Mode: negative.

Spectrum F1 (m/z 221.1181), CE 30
41.003 2
43.020 2
44.998 2
57.036 4
59.014 100 C2H3O2- (C11H14O lost)
69.035 3
71.014 9 C3H3O2- (C10H14O lost)
81.036 2
83.014 4
85.030 1
87.008 2
95.014 2
97.028 6 C5H5O2- (C8H12O lost)
113.023 2
161.047 3
Interpretation: Ion formula C13H17O3-; adduct and structure open. (p = 1.00). RT = 1.7 min

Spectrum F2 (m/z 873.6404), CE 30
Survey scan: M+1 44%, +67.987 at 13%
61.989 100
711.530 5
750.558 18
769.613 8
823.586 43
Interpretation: No annotation. RT = 1.7 min

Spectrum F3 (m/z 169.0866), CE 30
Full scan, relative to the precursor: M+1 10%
41.005 61 C2HO- (C7H12O2 lost)
43.020 70 C2H3O- (C7H10O2 lost)
55.018 43 C3H3O- (C6H10O2 lost)
57.034 22 C3H5O- (C6H8O2 lost)
59.013 34 C2H3O2- (C7H10O lost)
61.988 9
69.036 61
71.053 12
73.032 6
79.956 13
80.962 20
95.050 100 C6H7O- (C3H6O2 lost)
96.961 7
97.065 61 C6H9O- (C3H4O2 lost)
169.087 38 C9H13O3- precursor
Interpretation: Ion formula C9H13O3-; adduct and structure open. (p = 1.00). RT = 1.7 min

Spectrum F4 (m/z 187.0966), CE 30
41.004 4 C2HO- (C7H14O3 lost)
43.018 2
55.018 1
59.013 2
69.036 6 C4H5O- (C5H10O3 lost)
71.014 10 C3H3O2- (C6H12O2 lost)
87.008 11 C3H3O3- (C6H12O lost)
95.050 5 C6H7O- (C3H8O3 lost)
97.030 8 C5H5O2- (C4H10O2 lost)
97.063 1
99.008 100 C4H3O3- (C5H12O lost)
Interpretation: Ion formula C9H15O4-; adduct and structure open. (p = 1.00). RT = 1.7 min

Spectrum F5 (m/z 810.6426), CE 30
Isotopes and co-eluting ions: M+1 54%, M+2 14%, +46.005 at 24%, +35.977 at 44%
630.578 5 C41H76NO3- (C6H12O6 lost)
648.602 2 C45H78NO- (C2H10O8 lost)
808.075 1
810.649 100 C47H88NO9- precursor
Interpretation: C47H88NO9-; most likely C47H89NO9 as [M-H]-. No structure assigned. Class: Sphingolipids. (p = 0.98). RT = 1.7 min

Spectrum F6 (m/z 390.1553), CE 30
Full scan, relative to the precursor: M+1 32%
65.999 45 C3NO-
81.034 7 C5H5O-
83.050 5 C5H7O-
97.030 10 C5H5O2-
109.029 49 C6H5O2-
110.036 6
111.047 8
112.040 100 C5H6NO2-
121.030 10 C7H5O2-
121.069 5
123.043 10
123.082 6 C8H11O-
127.039 5 C6H7O3-
133.068 9
133.104 9
135.048 8
137.063 16
138.035 15
139.043 7
147.076 5
148.053 5
155.070 39 C8H11O3-
159.081 11 C11H11O-
161.093 8
177.090 9 C11H13O2-
187.110 5
199.070 5
201.151 5
203.108 11 C13H15O2- (C7H9NO5 lost)
215.106 4 C14H15O2- (C6H9NO5 lost)
219.099 4
221.083 9 C12H13O4- (C8H11NO3 lost)
221.115 8
228.076 7
259.089 4
265.116 8
Interpretation: C20H24NO7-; most likely C20H25NO7 as [M-H]-. No structure assigned. (p = 0.91). RT = 1.7 min

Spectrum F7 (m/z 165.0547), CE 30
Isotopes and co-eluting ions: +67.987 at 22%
72.993 13 C2HO3- (C7H8 lost)
74.987 5
77.040 28 C6H5- (C3H4O3 lost)
103.055 45 C8H7- (CH2O3 lost)
119.051 100 C8H7O- (CH2O2 lost)
121.026 23
Interpretation: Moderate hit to 3-phenyllactic acid, c1ccccc1CC(O)C(=O)O; C9H10O3 as [M-H]-. The formula is firmer than the structure. RT = 1.8 min

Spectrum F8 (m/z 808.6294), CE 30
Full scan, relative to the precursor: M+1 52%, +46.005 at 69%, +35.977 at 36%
179.053 1
619.370 1
628.566 6 C41H74NO3- (C6H12O6 lost)
646.570 2
646.595 1
806.053 1
808.634 100 C47H86NO9- precursor
Interpretation: C47H86NO9-; most likely C47H87NO9 as [M-H]-. No structure assigned. Class: Sphingolipids. (p = 0.97). RT = 1.8 min

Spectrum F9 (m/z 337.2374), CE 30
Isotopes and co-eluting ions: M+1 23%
59.016 2
70.030 11
120.008 2
138.057 2
148.003 2
148.012 4
275.242 6
319.228 100 C20H31O3- (H2O lost)
337.240 11 C20H33O4- precursor
Interpretation: Ion formula C20H33O4-; adduct and structure open. This ion alone may not settle the call. (p = 0.95). RT = 1.8 min

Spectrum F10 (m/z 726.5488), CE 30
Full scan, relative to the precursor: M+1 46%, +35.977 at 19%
89.025 1 C3H5O3-
119.037 1
179.056 1 C6H11O6-
304.232 1
305.238 1
439.301 1
546.477 6 C31H64NO6- (C10H12O3 lost)
546.499 3 C39H64N- (C2H12O9 lost)
564.494 5 C35H66NO4- (C6H10O5 lost)
578.223 1
726.555 100 C41H76NO9- precursor
Interpretation: C41H76NO9-; most likely C41H77NO9 as [M-H]-. No structure assigned. Class: Sphingolipids. (p = 0.90). RT = 1.8 min

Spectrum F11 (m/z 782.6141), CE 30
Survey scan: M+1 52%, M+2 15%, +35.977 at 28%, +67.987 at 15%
119.036 1 C4H7O4-
179.056 1 C6H11O6-
602.550 6 C39H72NO3- (C6H12O6 lost)
620.560 3 C39H74NO4- (C6H10O5 lost)
782.618 100 C45H84NO9- precursor
Interpretation: Lipid HexCer 39:2;O3 (C45H85NO9, [M-H]-); chains and positions are not fixed. (p = 0.98). RT = 1.8 min

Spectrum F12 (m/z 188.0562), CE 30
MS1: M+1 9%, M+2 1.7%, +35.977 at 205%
40.020 89 C2H2N- (C5H8O5 lost)
41.002 17 C2HO- (C5H9NO4 lost)
41.999 40 CNO- (C6H10O4 lost)
43.020 32 C2H3O- (C5H7NO4 lost)
59.012 14 C2H3O2- (C5H7NO3 lost)
59.019 7
61.989 69
70.037 7
71.014 100 C3H3O2- (C4H7NO3 lost)
79.957 24
98.029 26
99.007 39
100.011 88
138.019 21 C6H4NO3- (CH6O2 lost)
Interpretation: Ion formula C7H10NO5-; adduct and structure open. (p = 1.00). RT = 1.8 min

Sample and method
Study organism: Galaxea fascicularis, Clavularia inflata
Instrument: ABI Sciex 6600 TripleTOF
Preparation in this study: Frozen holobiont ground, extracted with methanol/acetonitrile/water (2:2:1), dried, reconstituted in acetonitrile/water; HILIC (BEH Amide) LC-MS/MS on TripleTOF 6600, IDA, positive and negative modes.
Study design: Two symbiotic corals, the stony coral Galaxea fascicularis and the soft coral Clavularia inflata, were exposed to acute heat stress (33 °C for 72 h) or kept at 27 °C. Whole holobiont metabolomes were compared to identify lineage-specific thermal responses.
Material: whole coral holobiont
Treatment: control (27 °C)
Time: 72 h
Method: HILIC, negative mode
Study: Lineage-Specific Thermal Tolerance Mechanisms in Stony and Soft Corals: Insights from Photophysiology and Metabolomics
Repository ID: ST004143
